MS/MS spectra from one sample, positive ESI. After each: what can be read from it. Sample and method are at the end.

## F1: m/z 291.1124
146.060	100	C9H8NO+
174.055	38	C10H8NO2+
263.118	36	C17H15N2O+ (CO lost)
291.115	20	precursor
144.081	18	C10H10N+
118.065	13	C8H8N+
245.108	13	C17H13N2+ (CH2O2 lost)
235.123	12
110.940	6
219.245	5
-> Ion formula C18H15N2O2+; adduct and structure open. Likely class: Indoles and derivatives. Retention 9.1 min.

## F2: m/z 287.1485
109.102	100	C8H13+
95.086	20	C7H11+
67.055	16	C5H7+
137.096	15	C9H13O+
270.243	9
97.029	8	C5H5O2+
69.034	8	C4H5O+
93.070	7	C7H9+
92.037	6
119.086	5	C9H11+
-> Ion formula C14H23O6+; adduct and structure open. Retention 9.0 min.

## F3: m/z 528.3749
86.097	100	C5H12N+
185.129	88	C9H17N2O2+
157.133	59	C8H17N2O+
72.082	36	C4H10N+
185.165	34	C10H21N2O+
213.160	19	C11H21N2O2+
298.213	13	C15H28N3O3+
184.074	12
284.195	10
354.915	8
189.124	7	C8H17N2O3+
199.180	7
382.735	7
120.080	7
271.941	6
69.990	5
58.029	5	C2H4NO+
53.988	5
-> C26H50N5O6+; most likely C26H49N5O6 as [M+H]+. No structure assigned. Likely class: Carboxylic acids and derivatives. Retention 9.1 min.

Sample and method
Source: Caenorhabditis elegans
Mass spectrometer: Q Exactive HF
Material: worm body (endo-metabolome)
Genotype: wild type (N2)
Method: MS2 acquisition: top5
Data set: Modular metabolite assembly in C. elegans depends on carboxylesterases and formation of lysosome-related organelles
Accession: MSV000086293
